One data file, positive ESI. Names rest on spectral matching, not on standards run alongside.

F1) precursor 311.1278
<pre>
311.128 39 = precursor,
293.115 19,
275.106 19 = C19H15O2+,
265.122 7 = C18H17O2+,
257.096 5 = C19H13O+,
251.106 8 = C17H15O2+,
249.091 11 = C17H13O2+,
241.086 10 = C15H13O3+,
238.094 10,
237.091 100 = C16H13O2+,
225.091 15 = C15H13O2+,
219.080 8 = C16H11O+,
211.169 7,
211.075 57 = C14H11O2+,
209.096 5 = C15H13O+,
199.075 10 = C13H11O2+,
193.159 6,
155.106 5,
153.091 6 = C9H13O2+,
127.112 6,
125.096 12,
123.080 6 = C8H11O+,
109.065 6 = C7H9O+,
107.085 8 = C8H11+,
99.044 9 = C5H7O2+,
95.049 5 = C6H7O+,
71.049 5 = C4H7O+,
69.034 5 = C4H5O+
</pre>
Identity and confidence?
The ion is C19H19O4+. Elutes at 3.4 min.

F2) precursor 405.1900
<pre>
405.189 6 = precursor,
387.180 3,
355.153 6 = C21H23O5+,
323.127 3,
233.117 2,
219.101 2,
193.086 26 = C11H13O3+,
187.075 3,
181.086 6 = C10H13O3+,
179.070 4,
177.091 3,
168.073 6,
167.070 100 = C9H11O3+,
163.075 20 = C10H11O2+,
161.060 9 = C10H9O2+,
151.075 4 = C9H11O2+,
147.044 2,
137.060 3,
133.065 3,
131.049 5 = C9H7O+,
107.049 4 = C7H7O+
</pre>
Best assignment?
The ion is C22H29O7+. Elutes at 3.4 min.

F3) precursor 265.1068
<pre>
235.096 10 = C13H15O4+,
218.089 5,
217.086 54 = C13H13O3+,
207.101 3,
206.089 8,
205.086 96 = C12H13O3+,
203.070 19 = C12H11O3+,
190.062 23 = C11H10O3+•,
187.075 4,
175.075 2,
174.063 7,
173.060 100 = C11H9O2+,
159.080 2,
147.080 2,
146.068 2,
145.065 36 = C10H9O+,
117.070 8 = C9H9+,
99.044 2
</pre>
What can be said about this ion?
The ion is C14H17O5+. Elutes at 3.4 min.

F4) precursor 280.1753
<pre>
263.163 5,
263.126 11,
246.142 7,
245.138 89 = C12H21O5+,
228.131 8,
227.127 100 = C12H19O4+,
225.091 5,
189.112 64 = C9H17O4+,
175.112 5,
171.102 10 = C9H15O3+,
165.091 5 = C10H13O2+,
153.091 7 = C9H13O2+,
149.023 13,
135.080 9 = C9H11O+,
125.096 39,
123.080 7 = C8H11O+,
111.080 5 = C7H11O+,
109.101 6 = C8H13+,
109.065 10 = C7H9O+,
107.085 10 = C8H11+,
99.045 18,
97.102 21,
95.087 5,
95.050 6,
93.071 5,
83.087 5,
81.071 6,
71.050 5
</pre>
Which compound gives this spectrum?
C12H26NO6+; most likely C12H22O6 as [M+NH4]+. No structure assigned. Elutes at 3.4 min.

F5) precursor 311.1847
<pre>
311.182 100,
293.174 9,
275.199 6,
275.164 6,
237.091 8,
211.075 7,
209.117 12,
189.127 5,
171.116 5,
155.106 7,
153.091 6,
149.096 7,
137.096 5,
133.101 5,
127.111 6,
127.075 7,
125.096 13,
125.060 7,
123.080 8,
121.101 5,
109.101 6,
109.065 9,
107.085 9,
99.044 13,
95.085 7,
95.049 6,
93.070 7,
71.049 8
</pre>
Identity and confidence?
Unknown. Elutes at 3.5 min.

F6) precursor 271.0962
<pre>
271.096 100 = precursor,
253.143 5,
243.101 5 = C15H15O3+,
242.093 4 = C15H14O3+•,
239.070 8 = C15H11O3+,
235.133 4,
225.090 4 = C15H13O2+,
221.060 13 = C15H9O2+,
212.081 5,
211.075 37 = C14H11O2+,
193.064 10 = C14H9O+,
183.080 30 = C13H11O+,
181.064 5 = C13H9O+,
165.070 24 = C13H9+,
155.085 6 = C12H11+,
153.070 7 = C12H9+,
137.060 5 = C8H9O2+,
125.060 6 = C7H9O2+,
121.065 4 = C8H9O+,
119.049 8 = C8H7O+,
111.080 3,
109.101 4,
109.065 3 = C7H9O+,
99.044 5 = C5H7O2+,
95.085 5,
95.049 4 = C6H7O+,
91.054 5 = C7H7+,
81.070 4 = C6H9+
</pre>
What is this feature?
The ion is C16H15O4+. Elutes at 3.3 min.

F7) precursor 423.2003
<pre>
423.194 41,
405.187 4,
355.153 4 = C21H23O5+,
323.123 2,
237.112 3,
233.117 4,
219.101 3,
201.091 2,
193.086 22 = C11H13O3+,
187.075 3,
181.086 5 = C10H13O3+,
179.070 3,
177.091 2,
168.073 5,
167.070 100 = C9H11O3+,
163.075 18 = C10H11O2+,
161.059 8 = C10H9O2+,
151.075 4,
137.060 5 = C8H9O2+,
133.065 3,
131.049 5 = C9H7O+,
107.049 4
</pre>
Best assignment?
The ion is C22H31O8+. Elutes at 3.4 min.

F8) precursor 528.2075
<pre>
343.102 8 = C15H19O9+,
325.091 8 = C15H17O8+,
199.060 10 = C9H11O5+,
182.053 5,
181.049 100 = C9H9O4+,
155.070 4
</pre>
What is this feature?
C24H34NO12+; most likely C24H30O12 as [M+NH4]+. No structure assigned. Elutes at 3.3 min.

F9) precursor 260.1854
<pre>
226.152 6,
225.148 91 = C13H21O3+,
208.141 9,
207.138 100 = C13H19O2+,
189.127 9 = C13H17O+,
183.138 3,
167.107 2,
165.127 5 = C11H17O+,
155.107 4 = C9H15O2+,
149.096 8 = C10H13O+,
147.117 3,
137.096 23 = C9H13O+,
133.101 2,
127.075 4,
125.096 2,
123.080 3,
119.085 3,
109.101 2,
109.065 3,
107.085 3,
99.080 2,
99.044 10 = C5H7O2+,
97.065 4 = C6H9O+,
95.086 4 = C7H11+,
95.049 2,
93.070 3,
81.070 2,
71.049 10 = C4H7O+
</pre>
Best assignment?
C13H26NO4+; most likely C13H22O4 as [M+NH4]+. No structure assigned. Elutes at 3.4 min.

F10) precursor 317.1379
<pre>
317.136 31 = precursor,
299.128 18 = C18H19O4+,
283.153 20,
281.138 19,
273.112 18 = C16H17O4+,
271.096 33 = C16H15O4+,
270.206 15,
261.042 37,
237.028 19,
219.017 13,
183.102 56 = C10H15O3+,
182.053 14,
181.049 94 = C9H9O4+,
175.075 44 = C11H11O2+,
165.091 18 = C10H13O2+,
165.055 35 = C9H9O3+,
151.075 62 = C9H11O2+,
150.063 28,
149.060 52 = C9H9O2+,
147.044 19 = C9H7O2+,
137.060 81 = C8H9O2+,
123.080 12 = C8H11O+,
123.044 20 = C7H7O2+,
109.065 12 = C7H9O+,
101.060 13 = C5H9O2+,
99.044 100 = C5H7O2+,
95.049 14 = C6H7O+,
71.049 16 = C4H7O+
</pre>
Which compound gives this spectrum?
The ion is C18H21O5+. Elutes at 3.3 min.

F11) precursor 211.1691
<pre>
211.169 5 = precursor,
193.159 33 = C13H21O+,
175.148 38 = C13H19+,
167.070 25,
151.148 16 = C11H19+,
151.112 12 = C10H15O+,
149.132 9 = C11H17+,
149.060 5,
137.096 22 = C9H13O+,
136.120 6,
135.117 96 = C10H15+,
133.101 23 = C10H13+,
123.117 10 = C9H15+,
123.080 15 = C8H11O+,
121.101 13,
119.085 26,
109.101 100 = C8H13+,
109.065 11 = C7H9O+,
107.085 17 = C8H11+,
105.070 5 = C8H9+,
99.080 6 = C6H11O+,
95.085 31 = C7H11+,
93.070 7 = C7H9+,
83.085 8 = C6H11+,
83.049 11 = C5H7O+,
81.070 13 = C6H9+,
69.070 13 = C5H9+,
69.034 5 = C4H5O+
</pre>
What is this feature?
The ion is C13H23O2+. Elutes at 3.5 min.

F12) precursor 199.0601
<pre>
199.060 6 = precursor,
181.086 3,
181.049 7 = C9H9O4+,
176.013 5,
173.081 2,
167.034 3 = C8H7O4+,
158.961 2,
158.003 5,
155.070 35 = C8H11O3+,
146.961 3,
141.050 3,
140.047 100 = C7H8O3+•,
128.951 3,
125.002 9,
123.044 22 = C7H7O2+,
106.992 3,
95.049 19 = C6H7O+,
91.054 2
</pre>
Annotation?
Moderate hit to Syringic acid, C(=O)(O)c1cc(OC)c(O)c(OC)c1; C9H10O5 as [M+H]+. The formula is firmer than the structure. Elutes at 3.3 min.

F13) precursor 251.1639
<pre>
251.164 100 = precursor,
233.153 39 = C15H21O2+,
215.143 15 = C15H19O+,
193.122 12 = C12H17O2+,
191.143 12 = C13H19O+,
175.112 25 = C12H15O+,
173.132 11 = C13H17+,
169.122 64 = C10H17O2+,
157.101 9 = C12H13+,
151.112 33 = C10H15O+,
149.096 8 = C10H13O+,
147.117 8 = C11H15+,
145.101 10 = C11H13+,
135.080 16 = C9H11O+,
133.101 39 = C10H13+,
125.096 33,
123.080 33 = C8H11O+,
113.060 11 = C6H9O2+,
111.080 21 = C7H11O+,
109.065 17 = C7H9O+,
107.085 13 = C8H11+,
105.070 12 = C8H9+,
99.044 20 = C5H7O2+,
95.085 11 = C7H11+,
95.049 8 = C6H7O+,
93.070 38 = C7H9+,
85.065 27 = C5H9O+,
81.070 11 = C6H9+
</pre>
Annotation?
The ion is C15H23O3+. Elutes at 3.4 min.

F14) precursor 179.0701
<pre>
179.070 94 = precursor,
162.063 4,
161.096 6,
161.059 62 = C10H9O2+,
151.112 4,
151.075 4 = C9H11O2+,
148.047 7,
147.044 100 = C9H7O2+ coumaroyl acylium,
146.036 2,
137.096 6,
137.060 4 = C8H9O2+,
133.101 8,
133.065 18 = C9H9O+,
123.044 4 = C7H7O2+ from *c1ccc(O)c(OC)c1,
121.065 3 = C8H9O+,
120.052 2,
119.085 5,
119.049 29 = C8H7O+,
116.002 4,
105.070 12 = C8H9+,
97.991 4,
95.049 5 = C6H7O+,
93.070 3 = C7H9+,
91.054 7 = C7H7+ benzyl/tropylium,
73.028 3,
58.065 3,
56.965 9,
55.018 25 = C3H3O+
</pre>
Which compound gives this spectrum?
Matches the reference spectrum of Coniferyl aldehyde. Formula C10H10O3, ion [M+H]+, structure COc1cc(C=CC=O)ccc1O. Elutes at 3.4 min.

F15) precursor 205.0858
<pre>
205.086 34 = precursor,
190.062 4,
174.063 7,
173.060 100 = C11H9O2+,
163.111 3,
161.059 4 = C10H9O2+,
159.117 2,
155.060 8,
146.068 6,
145.101 2,
145.065 90 = C10H9O+,
117.070 33 = C9H9+,
115.054 6 = C9H7+,
109.065 3,
103.054 3
</pre>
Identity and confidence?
The ion is C12H13O3+. Elutes at 3.4 min.

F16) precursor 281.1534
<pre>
281.153 15 = precursor,
188.115 3,
187.112 40 = C13H15O+,
173.096 3,
161.096 14 = C11H13O+,
147.080 34 = C10H11O+,
145.065 4 = C10H9O+,
134.068 3,
133.065 60 = C9H9O+,
121.065 7 = C8H9O+,
108.052 4,
107.049 100 = C7H7O+
</pre>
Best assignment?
The ion is C19H21O2+. Elutes at 3.5 min.

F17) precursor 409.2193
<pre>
409.220 100 = precursor,
392.212 2,
391.209 11 = C20H32NaO6+,
373.199 1,
351.177 1 = C17H28NaO6+,
257.044 1,
167.070 1 = C9H11O3+,
153.091 1 = C9H13O2+,
125.096 1,
109.065 1 = C7H9O+,
99.043 1,
95.048 1
</pre>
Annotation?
C20H34NaO7+; most likely C20H34O7 as [M+Na]+. No structure assigned. Elutes at 3.5 min.
Chance of each structure for C20H34O7 [M+Na]+: Rhodojaponin VI, CC1(O)CC23CC(O)C4(O)C(C(O)C(O)C4(C)C)C(C)(O)C2CCC1C3O (0.08); Kalmitoxin I, CC1(O)CC23C(O)C1CCC2C(C)(O)C1CC(O)C(C)(C)C1(O)C(O)C3O (0.06); something else (0.86)

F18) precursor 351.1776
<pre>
351.177 100 = precursor,
333.205 2,
333.167 3 = C17H26NaO5+,
333.128 1,
315.195 1,
293.173 3 = C15H26NaO4+,
293.136 3 = C14H22NaO5+,
251.125 1 = C12H20NaO4+,
249.109 1 = C12H18NaO4+,
223.132 1,
209.116 1 = C12H17O3+,
183.102 1 = C10H15O3+,
167.107 1 = C10H15O2+,
165.091 1 = C10H13O2+,
149.096 1 = C10H13O+,
135.080 1 = C9H11O+,
125.096 1,
125.060 1 = C7H9O2+,
123.080 1 = C8H11O+,
111.080 1 = C7H11O+,
109.065 1 = C7H9O+,
107.085 1 = C8H11+,
101.060 1 = C5H9O2+,
99.044 2 = C5H7O2+,
95.085 1 = C7H11+,
95.049 1 = C6H7O+,
93.070 1 = C7H9+,
85.065 1 = C5H9O+
</pre>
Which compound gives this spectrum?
C17H28NaO6+; most likely C17H28O6 as [M+Na]+. No structure assigned. Elutes at 3.4 min.

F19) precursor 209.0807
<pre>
209.081 100 = precursor,
194.057 4,
191.070 47 = C11H11O3+,
181.086 12,
178.058 5,
177.054 96 = C10H9O3+,
176.047 3,
163.075 6,
163.039 4,
153.054 10 = C8H9O3+,
151.112 4,
149.060 34 = C9H9O2+,
148.052 3,
147.044 4 = C9H7O2+,
145.028 26 = C9H5O2+,
137.096 6,
133.101 8,
131.049 12 = C9H7O+,
125.060 4,
123.080 4,
121.065 21 = C8H9O+,
117.033 4 = C8H5O+,
107.049 5 = C7H7O+,
103.054 11 = C8H7+,
99.044 3,
93.070 6 = C7H9+,
91.054 3 = C7H7+,
55.018 60 = C3H3O+
</pre>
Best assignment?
Formula C11H12O4, ion [M+H]+. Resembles Sinapaldehyde (COc1cc(C=CC=O)cc(OC)c1O) but not peak for peak; possibly an isomer. Elutes at 3.4 min.

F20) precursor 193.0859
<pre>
193.086 27 = precursor,
175.148 4,
175.111 7,
175.075 2,
165.127 3,
162.063 6,
161.059 100 = C10H9O2+,
153.055 3,
151.112 4,
147.117 8,
147.080 3,
135.117 5,
135.080 14 = C9H11O+,
135.044 3,
134.068 4,
133.101 12,
133.065 48 = C9H9O+,
123.080 3,
119.085 5 = C9H11+,
115.054 3,
109.065 3,
107.085 7 = C8H11+,
105.070 26 = C8H9+,
105.033 5 = C7H5O+,
99.044 4,
95.049 3,
93.070 4 = C7H9+,
91.054 3
</pre>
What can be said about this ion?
The ion is C11H13O3+. Elutes at 3.6 min.

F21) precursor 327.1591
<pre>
327.158 18 = precursor,
296.136 2,
295.132 19 = C19H19O3+,
263.106 6 = C18H15O2+,
235.111 3,
203.106 3,
189.091 3,
177.091 3,
175.075 4,
164.079 5,
163.075 81 = C10H11O2+,
157.065 3,
151.075 17 = C9H11O2+,
149.059 3,
147.080 3,
145.065 8 = C10H9O+,
138.063 5,
137.060 100 = C8H9O2+,
135.080 8 = C9H11O+,
134.068 2,
133.065 43 = C9H9O+,
131.049 13 = C9H7O+,
123.080 2,
121.065 7 = C8H9O+,
109.065 3,
105.070 2,
103.054 4
</pre>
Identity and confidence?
The ion is C20H23O4+. Elutes at 3.3 min.

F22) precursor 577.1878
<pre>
577.188 100 = precursor,
547.178 1 = C25H32NaO12+,
365.084 7 = C15H18NaO9+,
293.139 1,
236.096 1,
235.094 8 = C11H16NaO4+,
234.086 15 = C11H15NaO4+•,
233.079 1,
221.041 1 = C9H10NaO5+,
220.034 1,
219.063 2 = C10H12NaO4+,
189.053 1 = C9H10NaO3+,
181.050 1 = C9H9O4+,
167.031 1,
137.060 1 = C8H9O2+,
123.044 1 = C7H7O2+
</pre>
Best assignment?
C26H34NaO13+; most likely C26H34O13 as [M+Na]+. No structure assigned. Class: Tannins. Elutes at 3.3 min.
Chance of each structure for C26H34O13 [M+Na]+: COc1cc(C(=O)OCC2OC(Oc3c(OC)cc(CCCO)cc3OC)C(O)C(O)C2O)cc(OC)c1O (in silico) (0.20); something else (0.80)

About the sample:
Source given for the study: built environment
MS platform: Q Exactive
Sample: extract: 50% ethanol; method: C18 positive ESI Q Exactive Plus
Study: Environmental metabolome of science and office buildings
